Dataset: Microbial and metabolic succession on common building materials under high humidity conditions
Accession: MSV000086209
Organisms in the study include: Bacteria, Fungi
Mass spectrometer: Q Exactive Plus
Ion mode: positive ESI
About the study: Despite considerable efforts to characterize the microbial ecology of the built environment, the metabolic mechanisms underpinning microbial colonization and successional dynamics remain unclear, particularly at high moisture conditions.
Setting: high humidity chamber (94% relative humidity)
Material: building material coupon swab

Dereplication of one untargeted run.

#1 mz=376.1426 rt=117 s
57.034:10[C3H5O+] 69.034:33[C4H5O+] 71.013:8[C3H3O2+] 73.029:45[C3H5O2+] 73.047:12 75.044:6[C3H7O2+] 85.029:38[C4H5O2+] 97.029:25[C5H5O2+] 98.984:11 103.039:7[C4H7O3+] 104.107:7 115.039:65[C5H7O3+] 120.081:6 129.054:6[C6H9O3+] 133.049:100[C5H9O4+] 136.061:45 165.075:9[C6H13O5+] 179.055:25[C6H11O6+] 184.064:26 240.911:6 253.094:7 287.006:12 308.940:7 334.985:7
Assignment: Ion formula C12H26NO12+; adduct and structure open. (p = 1.00)

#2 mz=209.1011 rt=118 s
57.034:4 61.029:9[C2H5O2+] 69.034:24[C4H5O+] 73.029:7[C3H5O2+] 81.034:11[C5H5O+] 85.029:100[C4H5O2+] 91.039:5[C3H7O3+] 95.049:5[C6H7O+] 97.029:26[C5H5O2+] 99.044:7[C5H7O2+] 101.060:6[C5H9O2+] 106.992:7 109.028:12[C6H5O2+] 111.008:7[C5H3O3+ loss of C3H14O3] 111.044:6[C6H7O2+ loss of C2H10O4] 117.971:5 127.039:27[C6H7O3+ loss of C2H10O3] 129.018:26[C5H5O4+ loss of C3H12O2] 129.054:4 139.002:14 145.049:9[C6H9O4+ loss of C2H8O2] 146.974:5 147.029:6[C5H7O5+ loss of C3H10O] 157.013:9 163.017:8
Assignment: Likely formula C8H16O6 ([M+H]+, ion C8H17O6+). (p = 0.98)

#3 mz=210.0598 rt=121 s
57.034:5[C3H5O+] 59.050:5[C3H7O+] 61.029:8[C2H5O2+] 67.055:4[C5H7+] 68.998:5[C3HO2+] 69.034:24[C4H5O+] 72.938:5 73.029:6[C3H5O2+] 81.034:8[C5H5O+] 83.050:6[C5H7O+] 85.029:73[C4H5O2+] 91.039:4[C3H7O3+] 95.049:7 97.029:21[C5H5O2+] 99.044:7[C5H7O2+] 105.034:6 106.992:7 109.028:8 111.008:21[C5H3O3+ loss of CH9NO4] 111.044:10 116.963:4 117.971:8 118.943:6 127.039:19 129.018:100[C5H5O4+ loss of CH7NO3] 129.055:7 139.002:48 139.039:5 145.050:6 146.974:16 147.028:13[C5H7O5+ loss of CH5NO2] 149.059:10 157.013:27[C6H5O5+ loss of 2 H2O + NH3] 157.050:6 164.984:12 175.024:7[C6H7O6+ loss of H2O + NH3]
Assignment: Likely formula C6H8O7 ([M+NH4]+, ion C6H12NO7+). (p = 0.98).
Ranked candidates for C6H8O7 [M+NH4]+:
  Citric acid, O=C(O)CC(O)(CC(=O)O)C(=O)O, p=0.49
  2-(dioxiran-3-ylmethyl)-2-hydroxybutanedioic acid, O=C(O)CC(O)(CC1OO1)C(=O)O, p=0.05
  4,5-dehydro-glucuronic acid, O=C(O)C1=C(O)C(O)C(O)C(O)O1, p=0.03
  Glucaro-1,4-lactone, O=C1OC(C(O)C(=O)O)C(O)C1O, p=0.03
  something else, p=0.40

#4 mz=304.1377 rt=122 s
69.070:87[C5H9+] 71.049:11[C4H7O+] 98.060:21[C5H8NO+] 99.044:7[C5H7O2+] 111.117:100[C8H15+] 116.070:13[C5H10NO2+] 188.091:13[C8H14NO4+] 200.975:4 206.045:5[C10H8NO4+ loss of C3H14O3] 212.055:4 218.080:8[C12H12NO3+ loss of CH10O4] 235.107:5 236.092:4[C12H14NO4+ loss of CH8O3] 238.107:3 250.107:11[C13H16NO4+ loss of 3 H2O] 258.133:22[C12H20NO5+ loss of CH2O2] 286.127:9 304.138:100[precursor]
Assignment: Ion formula C13H22NO7+; adduct and structure open. (p = 0.98)

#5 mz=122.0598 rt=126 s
63.898:1 67.055:6[C5H7+ loss of C2HNO] 79.055:17[C6H7+ loss of HNCO] 80.050:7[C5H6N+ loss of C2H2O] 81.070:12 86.993:3 93.058:1 94.065:30[C6H8N+ loss of CO] 95.049:7[C6H7O+ loss of HCN] 95.086:4 96.044:2[C5H6NO+ loss of C2H2] 105.034:6[C7H5O+ loss of NH3] 107.073:6 122.060:100[precursor]
Assignment: Ion formula C7H8NO+; adduct and structure open. (p = 0.99).
Ranked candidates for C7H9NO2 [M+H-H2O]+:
  Gabaculine, NC1C=CC=C(C(=O)O)C1, p=0.22
  4-[amino(hydroxy)methyl]phenol, NC(O)c1ccc(O)cc1, p=0.06
  3,4-Dihydroxybenzylamine, NCc1ccc(O)c(O)c1, p=0.03
  something else, p=0.69

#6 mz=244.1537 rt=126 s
60.081:7[C3H10N+] 83.050:9[C5H7O+] 85.029:100[C4H5O2+] 86.097:8[C5H12N+] 113.035:41 127.039:3 128.034:8[C5H6NO3+] 141.091:10[C8H13O2+] 170.914:28 185.080:24[C9H13O4+ loss of C3H9N] 188.924:16 196.929:13 214.939:11 244.154:34[precursor]
Assignment: Fragments are those of a acylcarnitine. Mass fits CAR 5:1, C12H21NO4, as [M+H]+.

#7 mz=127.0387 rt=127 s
53.039:3 55.019:3 55.055:4[C4H7+ loss of C2O3] 57.034:4 58.066:4 67.055:31 69.034:71[C4H5O+ loss of C2H2O2] 69.070:16 71.050:23[C4H7O+ loss of C2O2] 78.997:5 79.054:19 80.993:15 81.034:85[C5H5O+ loss of CH2O2] 81.070:82 82.029:11 82.065:23 83.049:11[C5H7O+ loss of CO2] 83.086:14 85.029:9[C4H5O2+ loss of C2H2O] 85.065:20 97.008:4 97.029:37[C5H5O2+ loss of CH2O] 99.004:26 99.044:16[C5H7O2+ loss of CO] 99.081:9 100.076:3 109.028:100[C6H5O2+ loss of H2O] 109.065:31 109.101:93 110.104:3 127.039:53[precursor]
Assignment: Ion formula C6H7O3+; adduct and structure open. Possibly formed in the source. (p = 0.99)

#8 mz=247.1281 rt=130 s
60.081:8[C3H10N+] 69.070:3 72.081:10[C4H10N+] 85.029:100[C4H5O2+] 86.032:5 86.097:28[C5H12N+] 88.040:11[C3H6NO2+] 98.985:9 114.091:3 116.071:5[C5H10NO2+] 132.102:12[C6H14NO2+] 136.931:3 141.102:12[C7H13N2O+] 154.942:11 166.086:14[C9H12NO2+ loss of CH7NO3] 172.952:11 183.114:3 187.095:35 188.099:5 201.122:17 212.093:4 228.977:24
Assignment: Likely formula C10H18N2O5 ([M+H]+, ion C10H19N2O5+). (p = 0.97)

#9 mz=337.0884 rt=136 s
69.034:4[C4H5O+] 98.984:100[H4O4P+] 120.081:3 173.020:17[C3H10O6P+] 256.940:11 318.894:8
Assignment: Likely formula C9H21O11P ([M+H]+, ion C9H22O11P+). (p = 0.93).
Ranked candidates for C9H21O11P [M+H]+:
  O=P(O)(OCC(O)CO)OCC(O)C(O)C(O)C(O)CO (in silico), p=0.17
  something else, p=0.83

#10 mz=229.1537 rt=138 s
70.066:17[C4H8N+] 83.086:4[C6H11+] 86.097:45[C5H12N+] 95.086:5[C7H11+] 111.044:3 113.964:10 116.071:100[C5H10NO2+] 127.032:21 154.941:3 170.914:10 172.952:4 184.064:16 186.106:10 187.917:12 188.924:5 193.930:11 211.917:10 229.157:11[precursor]
Assignment: Likely formula C11H20N2O3 ([M+H]+, ion C11H21N2O3+). Class: Carboxylic acids and derivatives. (p = 0.94).
Ranked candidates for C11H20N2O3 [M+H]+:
  H-Ile-Pro-OH, CCC(C)C(N)C(=O)N1CCCC1C(=O)O, p=0.14
  Leucylproline, CC(C)CC(N)C(=O)N1CCCC1C(=O)O, p=0.09
  something else, p=0.77

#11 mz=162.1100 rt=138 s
55.055:7[C4H7+] 57.034:1[C3H5O+] 57.071:18[C4H9+] 58.066:4[C3H8N+] 60.081:4[C3H10N+] 61.029:1[C2H5O2+] 69.034:5[C4H5O+ loss of C3H11NO2] 71.049:1[C4H7O+ loss of C3H9NO2] 73.029:3[C3H5O2+ loss of C4H11NO] 83.050:1 83.086:5[C6H11+ loss of CH5NO3] 84.960:18 85.029:11[C4H5O2+ loss of C3H11NO] 87.044:1[C4H7O2+ loss of C3H9NO] 89.060:29[C4H9O2+ loss of C3H7NO] 97.028:1 99.044:5[C5H7O2+ loss of C2H9NO] 102.091:1 102.971:1 103.039:6[C4H7O3+ loss of C3H9N] 105.034:15 107.070:4[C4H11O3+ loss of C3H5N] 115.962:1 117.054:1 117.070:1 117.980:3 121.065:3 125.986:1 127.038:1 133.064:1 145.064:3 162.112:100[precursor]
Assignment: Ion formula C7H16NO3+; adduct and structure open. (p = 0.92)

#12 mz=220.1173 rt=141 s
62.990:5 67.055:5[C5H7+] 69.071:6[C5H9+] 70.065:6[C4H8N+] 72.045:20[C3H6NO+] 72.915:6 77.883:4 81.000:23 83.049:5[C5H7O+] 85.065:7[C5H9O+] 90.055:100[C3H8NO2+] 93.070:9[C7H9+] 95.050:6[C6H7O+] 98.024:8[C4H4NO2+] 98.985:5 103.076:5[C5H11O2+] 105.034:6[C7H5O+] 111.081:8[C7H11O+] 116.034:11[C4H6NO3+] 121.065:9[C8H9O+ loss of CH9NO4] 121.101:4 122.895:5 124.076:7[C7H10NO+ loss of C2H8O4] 137.095:6 139.075:25[C8H11O2+ loss of CH7NO3] 141.054:7[C7H9O3+ loss of C2H9NO2] 149.059:6[C9H9O2+ loss of H9NO3] 156.065:25[C7H10NO3+ loss of C2H8O2] 161.096:4 167.070:10[C9H11O3+ loss of 2 H2O + NH3] 184.060:11 184.097:42[C9H14NO3+ loss of 2 H2O] 185.081:9[C9H13O4+ loss of H2O + NH3] 202.107:60[C9H16NO4+ loss of H2O] 205.159:5 220.118:44[precursor]
Assignment: Ion formula C9H18NO5+; adduct and structure open. (p = 1.00)

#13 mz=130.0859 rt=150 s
67.055:6[C5H7+ loss of CH5NO2] 71.050:4 73.065:9[C4H9O+ loss of C2H3NO] 84.045:37[C4H6NO+ loss of C2H6O] 84.081:100[C5H10N+ loss of CH2O2] 85.029:7[C4H5O2+ loss of C2H7N] 85.065:5[C5H9O+ loss of CH3NO] 85.084:5 88.076:13[C4H10NO+ loss of C2H2O] 88.112:5 130.086:60[precursor]
Assignment: Likely formula C6H11NO2 ([M+H]+, ion C6H12NO2+). (p = 0.81).
Ranked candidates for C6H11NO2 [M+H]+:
  2-iminohexanoic acid, CCCCC(=N)C(=O)O, p=0.06
  vigabatrin, C=CC(N)CCC(=O)O, p=0.06
  2-imino-3-methylpentanoic acid, CCC(C)C(=N)C(=O)O, p=0.05
  something else, p=0.83

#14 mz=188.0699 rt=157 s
55.055:4 67.055:4[C5H7+] 69.070:4 79.054:4 81.070:5 82.099:3 93.070:5 95.086:5 97.065:5 107.086:7 109.101:14 111.044:4 111.080:5 113.929:3 113.963:17 114.055:5 115.039:4 118.065:15[C8H8N+ loss of C3H2O2] 125.060:4 125.096:8 135.116:7 141.958:6 144.080:15[C10H10N+ loss of CO2] 144.936:3 146.060:100[C9H8NO+ loss of C2H2O] 153.091:9 153.127:7 170.059:5[C11H8NO+ loss of H2O] 170.913:28 171.138:4 188.070:34[precursor]
Assignment: Ion formula C11H10NO2+; adduct and structure open. (p = 1.00)

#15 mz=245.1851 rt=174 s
85.029:16[C4H5O2+] 86.097:100[C5H12N+] 87.101:4 98.984:22 127.015:20 129.069:3 141.091:3 170.913:12 187.096:3 188.925:6 198.974:13 201.052:4 217.170:4
Assignment: Likely formula C12H24N2O3 ([M+H]+, ion C12H25N2O3+). (p = 0.94).
Ranked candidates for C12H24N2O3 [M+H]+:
  Isoleucylisoleucine, CCC(C)C(N)C(=O)NC(C(=O)O)C(C)CC, p=0.06
  Leucylleucine, CC(C)CC(N)C(=O)NC(CC(C)C)C(=O)O, p=0.04
  something else, p=0.90

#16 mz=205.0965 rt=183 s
57.070:3 87.044:4 118.065:4[C8H8N+ loss of C3H5NO2] 144.080:8[C10H10N+ loss of CH3NO2] 146.060:63[C9H8NO+ loss of C2H5NO] 147.063:4 149.023:31 159.091:8[C10H11N2+ loss of CH2O2] 163.940:4 188.070:100[C11H10NO2+ loss of NH3] 189.074:7
Assignment: [M+H]+, C11H12N2O2, NC(Cc1c[nH]c2ccccc12)C(=O)O, Tryptophan [level 2] Alternative with the same formula: O=C(O)CNCc1c[nH]c2ccccc12.

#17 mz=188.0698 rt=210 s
57.070:4 67.055:8[C5H7+] 69.070:4 79.055:3 81.070:7 83.086:4 84.960:20 90.948:5 93.070:7 95.086:6 100.076:4 107.086:8 109.101:9 111.044:5[C6H7O2+ loss of C5H3N] 111.081:6 113.964:39 118.065:8[C8H8N+ loss of C3H2O2] 129.150:3 131.974:4 141.958:9 142.813:3 143.072:4 144.081:20[C10H10N+ loss of CO2] 146.060:100[C9H8NO+ loss of C2H2O] 146.997:7 153.055:4 153.091:9 153.127:5 170.060:4 170.913:5 188.071:34[precursor]
Assignment: Ion formula C11H10NO2+; adduct and structure open. (p = 0.99)

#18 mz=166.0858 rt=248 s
67.055:20[C5H7+ loss of C4H5NO2] 69.070:6[C5H9+ loss of C4H3NO2] 79.054:6[C6H7+ loss of C3H5NO2] 81.034:6[C5H5O+ loss of C4H7NO] 81.070:42[C6H9+ loss of C3H3NO2] 83.050:5[C5H7O+ loss of C4H5NO] 84.960:9 85.963:6 89.060:57 91.054:5[C7H7+ loss of C2H5NO2] 93.070:62[C7H9+ loss of C2H3NO2] 95.050:21[C6H7O+ loss of C3H5NO] 95.086:19[C7H11+ loss of C2HNO2] 105.070:9[C8H9+ loss of CH3NO2] 107.085:100[C8H11+ loss of CHNO2] 109.028:17[C6H5O2+ loss of C3H7N] 109.065:39[C7H9O+ loss of C2H3NO] 109.101:44 110.856:4 111.080:6[C7H11O+ loss of C2HNO] 123.044:6[C7H7O2+ loss of C2H5N] 123.080:23[C8H11O+ loss of HNCO] 123.116:56 126.972:7 127.039:6 131.950:9 133.085:7 133.101:38 141.054:7 149.132:6 149.961:8 150.026:19 151.039:84 151.076:6 151.096:23 151.111:30
Assignment: Ion formula C9H12NO2+; adduct and structure open. (p = 0.99)
